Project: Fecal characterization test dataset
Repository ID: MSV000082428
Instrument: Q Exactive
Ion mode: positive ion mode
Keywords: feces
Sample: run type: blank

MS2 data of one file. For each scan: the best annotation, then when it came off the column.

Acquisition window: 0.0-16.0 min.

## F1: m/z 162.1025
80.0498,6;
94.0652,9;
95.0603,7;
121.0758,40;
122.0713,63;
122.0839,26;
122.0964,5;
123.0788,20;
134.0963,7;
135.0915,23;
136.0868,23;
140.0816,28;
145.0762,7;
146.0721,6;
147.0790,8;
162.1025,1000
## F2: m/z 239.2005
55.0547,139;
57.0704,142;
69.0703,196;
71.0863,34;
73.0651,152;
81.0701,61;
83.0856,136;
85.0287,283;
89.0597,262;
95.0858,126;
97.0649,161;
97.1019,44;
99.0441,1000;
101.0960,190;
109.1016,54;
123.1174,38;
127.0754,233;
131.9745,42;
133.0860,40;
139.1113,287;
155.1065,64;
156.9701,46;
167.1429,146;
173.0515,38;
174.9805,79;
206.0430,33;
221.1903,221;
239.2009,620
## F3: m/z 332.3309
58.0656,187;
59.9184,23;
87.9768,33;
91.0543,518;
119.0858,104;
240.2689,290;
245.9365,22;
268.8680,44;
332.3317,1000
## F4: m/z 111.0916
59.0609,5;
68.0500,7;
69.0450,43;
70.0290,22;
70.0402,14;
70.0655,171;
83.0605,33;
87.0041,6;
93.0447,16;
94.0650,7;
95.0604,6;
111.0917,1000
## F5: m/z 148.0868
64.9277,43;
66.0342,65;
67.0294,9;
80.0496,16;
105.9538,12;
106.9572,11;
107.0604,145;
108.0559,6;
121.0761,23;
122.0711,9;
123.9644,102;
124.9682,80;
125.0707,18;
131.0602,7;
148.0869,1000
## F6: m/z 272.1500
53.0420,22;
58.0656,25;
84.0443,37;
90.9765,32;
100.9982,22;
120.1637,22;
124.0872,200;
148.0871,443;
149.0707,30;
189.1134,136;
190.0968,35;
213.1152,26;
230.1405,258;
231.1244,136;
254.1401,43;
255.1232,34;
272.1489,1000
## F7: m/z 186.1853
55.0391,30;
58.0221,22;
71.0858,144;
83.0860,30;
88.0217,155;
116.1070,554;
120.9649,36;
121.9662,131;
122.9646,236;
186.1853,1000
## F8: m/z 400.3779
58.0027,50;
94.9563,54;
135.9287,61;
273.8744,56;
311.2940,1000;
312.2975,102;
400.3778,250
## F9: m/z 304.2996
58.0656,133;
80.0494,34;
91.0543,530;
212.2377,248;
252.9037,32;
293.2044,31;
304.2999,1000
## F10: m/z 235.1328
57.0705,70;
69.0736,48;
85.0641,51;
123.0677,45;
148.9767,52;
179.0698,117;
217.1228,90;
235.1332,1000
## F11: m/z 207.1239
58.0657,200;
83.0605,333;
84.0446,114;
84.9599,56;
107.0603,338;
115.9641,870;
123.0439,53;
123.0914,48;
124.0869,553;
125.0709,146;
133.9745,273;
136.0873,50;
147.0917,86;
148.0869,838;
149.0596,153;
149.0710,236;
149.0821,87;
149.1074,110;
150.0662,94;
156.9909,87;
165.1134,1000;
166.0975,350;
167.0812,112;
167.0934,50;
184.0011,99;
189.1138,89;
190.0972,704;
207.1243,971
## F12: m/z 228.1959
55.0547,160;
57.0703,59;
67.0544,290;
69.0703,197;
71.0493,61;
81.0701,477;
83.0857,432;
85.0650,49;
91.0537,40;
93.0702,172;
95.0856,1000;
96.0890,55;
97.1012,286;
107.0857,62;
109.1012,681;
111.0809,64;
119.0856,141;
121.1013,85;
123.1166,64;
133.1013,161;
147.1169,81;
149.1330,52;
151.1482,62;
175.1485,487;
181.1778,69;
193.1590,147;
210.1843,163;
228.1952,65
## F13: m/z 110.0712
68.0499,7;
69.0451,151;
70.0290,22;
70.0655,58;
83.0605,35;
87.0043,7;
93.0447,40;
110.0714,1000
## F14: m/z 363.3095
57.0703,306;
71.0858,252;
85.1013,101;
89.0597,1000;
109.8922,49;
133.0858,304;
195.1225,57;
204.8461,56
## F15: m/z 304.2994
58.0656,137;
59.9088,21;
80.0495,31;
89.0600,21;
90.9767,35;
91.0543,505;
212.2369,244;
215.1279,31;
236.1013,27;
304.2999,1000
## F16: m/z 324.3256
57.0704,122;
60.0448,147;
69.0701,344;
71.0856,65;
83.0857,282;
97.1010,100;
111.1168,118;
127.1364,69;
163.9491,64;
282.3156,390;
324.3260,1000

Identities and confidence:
F1 (162.1025): Composition C9H12N3+; not identified further. RT 13.8 min.
Peak formulas, by exact mass: 162.1025 precursor; 147.0790 C8H9N3+•; 146.0721 C8H8N3+ (loss of CH4); 145.0762 C9H9N2+ (loss of NH3); 136.0868 C7H10N3+ (loss of C2H2); 135.0915 C8H11N2+ (loss of HCN); 123.0788 C6H9N3+•; 122.0964 C8H12N+ (loss of CN2); 122.0839 C7H10N2+•; 122.0713 C6H8N3+ (loss of C3H4); 121.0758 C7H9N2+ (loss of C2H3N); 95.0603 C5H7N2+ (loss of C4H5N); 94.0652 C6H8N+ (loss of C3H4N2); 80.0498 C5H6N+ (loss of C4H6N2)
F2 (239.2005): Composition C15H27O2+; not identified further. RT 2.6 min.
Peak formulas, by exact mass: 239.2009 precursor; 221.1903 C15H25O+ (loss of H2O); 167.1429 C11H19O+ (loss of C4H8O); 155.1065 C9H15O2+ (loss of C6H12); 139.1113 C9H15O+; 127.0754 C7H11O2+; 109.1016 C8H13+; 101.0960 C6H13O+; 99.0441 C5H7O2+; 97.1019 C7H13+; 97.0649 C6H9O+; 95.0858 C7H11+; 85.0287 C4H5O2+; 83.0856 C6H11+; 81.0701 C6H9+; 73.0651 C4H9O+; 69.0703 C5H9+; 57.0704 C4H9+; 55.0547 C4H7+
F3 (332.3309): Composition C23H42N+; not identified further. Likely class: Benzene and substituted derivatives. RT 10.6 min.
Peak formulas, by exact mass: 332.3317 precursor; 240.2689 C16H34N+ (loss of C7H8); 119.0858 C9H11+; 91.0543 C7H7+; 58.0656 C3H8N+
F4 (111.0916): Composition C6H11N2+; not identified further. RT 13.8 min.
Peak formulas, by exact mass: 111.0917 precursor; 94.0650 C6H8N+ (loss of NH3); 83.0605 C4H7N2+ (loss of C2H4); 70.0655 C4H8N+ (loss of C2H3N); 69.0450 C3H5N2+ (loss of C3H6); 68.0500 C4H6N+ (loss of C2H5N)
F5 (148.0868): Composition C8H10N3+; not identified further. RT 5.8 min.
Peak formulas, by exact mass: 148.0869 precursor; 131.0602 C8H7N2+ (loss of NH3); 122.0711 C6H8N3+ (loss of C2H2); 121.0761 C7H9N2+ (loss of HCN); 108.0559 C5H6N3+ (loss of C3H4); 107.0604 C6H7N2+ (loss of C2H3N); 80.0496 C5H6N+ (loss of C3H4N2); 67.0294 C3H3N2+ (loss of C5H7N); 66.0342 C4H4N+ (loss of C4H6N2)
F6 (272.1500): Best formula C14H17N5O as [M+H]+; not identified further. RT 5.9 min.
Peak formulas, by exact mass: 272.1489 precursor; 255.1232 C14H15N4O+ (loss of NH3); 254.1401 C14H16N5+ (loss of H2O); 231.1244 C12H15N4O+ (loss of C2H3N); 230.1405 C12H16N5+ (loss of C2H2O); 190.0968 C10H12N3O+ (loss of C4H6N2); 189.1134 C10H13N4+ (loss of C4H5NO); 149.0707 C8H9N2O+; 148.0871 C8H10N3+; 124.0872 C6H10N3+; 84.0443 C4H6NO+; 58.0656 C3H8N+
F7 (186.1853): Likely formula C11H23NO ([M+H]+, ion C11H24NO+). RT 2.4 min.
Peak formulas, by exact mass: 186.1853 precursor; 116.1070 C6H14NO+ (loss of C5H10); 83.0860 C6H11+; 71.0858 C5H11+
Ranked candidates for C11H23NO [M+H]+: 0.10 CCC(C)CNC(=O)C(C)C(C)C (in silico); 0.06 N-[(2S)-2-methylbutyl]hexanamide, CCCCCC(=O)NCC(C)CC; 0.06 3-methyl-N-(2-methylbutyl)pentanamide, CCC(C)CNC(=O)CC(C)CC; 0.04 N-pentylhexanamide, CCCCCNC(=O)CCCCC; 0.74 none of these
F8 (400.3779): Composition C24H50NO3+; not identified further. RT 2.3 min.
Peak formulas, by exact mass: 400.3778 precursor; 311.2940 C20H39O2+ (loss of C4H11NO)
F9 (304.2996): Composition C21H38N+; not identified further. Likely class: Benzene and substituted derivatives. RT 10.6 min.
Peak formulas, by exact mass: 304.2999 precursor; 212.2377 C14H30N+ (loss of C7H8); 91.0543 C7H7+; 80.0494 C5H6N+; 58.0656 C3H8N+
F10 (235.1328): Composition C14H19O3+; not identified further. RT 2.4 min.
Peak formulas, by exact mass: 235.1332 precursor; 217.1228 C14H17O2+ (loss of H2O); 179.0698 C10H11O3+ (loss of C4H8); 85.0641 C5H9O+; 57.0705 C4H9+
F11 (207.1239): Composition C10H15N4O+; not identified further. RT 5.9 min.
Peak formulas, by exact mass: 207.1243 precursor; 190.0972 C10H12N3O+ (loss of NH3); 189.1138 C10H13N4+ (loss of H2O); 167.0934 C7H11N4O+ (loss of C3H4); 166.0975 C8H12N3O+ (loss of C2H3N); 165.1134 C8H13N4+ (loss of C2H2O); 150.0662 C7H8N3O+ (loss of C3H7N); 149.1074 C9H13N2+ (loss of CH2N2O); 149.0821 C7H9N4+ (loss of C3H6O); 149.0710 C8H9N2O+ (loss of C2H6N2); 148.0869 C8H10N3+ (loss of C2H5NO); 147.0917 C9H11N2+ (loss of CH4N2O); 136.0873 C7H10N3+ (loss of C3H5NO); 125.0709 C6H9N2O+ (loss of C4H6N2); 124.0869 C6H10N3+ (loss of C4H5NO); 123.0914 C7H11N2+ (loss of C3H4N2O); 107.0603 C6H7N2+; 84.0446 C4H6NO+; 83.0605 C4H7N2+; 58.0657 C3H8N+
F12 (228.1959): Composition C13H26NO2+; not identified further. RT 2.7 min.
Peak formulas, by exact mass: 228.1952 precursor; 210.1843 C13H24NO+ (loss of H2O); 193.1590 C13H21O+ (loss of H2O + NH3); 175.1485 C13H19+ (loss of 2 H2O + NH3); 151.1482 C11H19+ (loss of C2H7NO2); 149.1330 C11H17+ (loss of C2H9NO2); 147.1169 C11H15+ (loss of C2H11NO2); 133.1013 C10H13+ (loss of C3H13NO2); 123.1166 C9H15+; 121.1013 C9H13+; 119.0856 C9H11+; 111.0809 C7H11O+; 109.1012 C8H13+; 107.0857 C8H11+; 97.1012 C7H13+; 95.0856 C7H11+; 93.0702 C7H9+; 91.0537 C7H7+; 85.0650 C5H9O+; 83.0857 C6H11+; 81.0701 C6H9+; 71.0493 C4H7O+; 69.0703 C5H9+; 67.0544 C5H7+; 57.0703 C4H9+; 55.0547 C4H7+
F13 (110.0712): Composition C5H8N3+; not identified further. RT 5.7 min.
Peak formulas, by exact mass: 110.0714 precursor; 93.0447 C5H5N2+ (loss of NH3); 83.0605 C4H7N2+ (loss of HCN); 70.0655 C4H8N+ (loss of CN2); 69.0451 C3H5N2+ (loss of C2H3N); 68.0499 C4H6N+ (loss of CH2N2)
F14 (363.3095): Formula C20H42O5, ion [M+H]+. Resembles 3,6,9,12-Tetraoxatetracosan-1-ol (CCCCCCCCCCCCOCCOCCOCCOCCO) but not peak for peak; possibly an isomer. Chain, branch and double-bond positions are not determined. RT 10.7 min.
Peak formulas, by exact mass: 195.1225 C8H19O5+; 85.1013 C6H13+; 71.0858 C5H11+; 57.0703 C4H9+
F15 (304.2994): [M]+ of C21H38N: Benzododecinium, CCCCCCCCCCCC[N+](C)(C)Cc1ccccc1, or an isomer much like it. Likely class: Benzene and substituted derivatives. RT 2.6 min.
Peak formulas, by exact mass: 304.2999 precursor; 212.2369 C14H30N+ (loss of C7H8); 91.0543 C7H7+; 80.0495 C5H6N+; 58.0656 C3H8N+
Ranked candidates for C21H38N [M]+: 0.48 Benzododecinium, CCCCCCCCCCCC[N+](C)(C)Cc1ccccc1; 0.52 none of these
F16 (324.3256): Composition C21H42NO+; not identified further. RT 5.9 min.
Peak formulas, by exact mass: 324.3260 precursor; 282.3156 C19H40N+ (loss of C2H2O); 111.1168 C8H15+; 97.1010 C7H13+; 83.0857 C6H11+; 71.0856 C5H11+; 69.0701 C5H9+; 60.0448 C2H6NO+; 57.0704 C4H9+
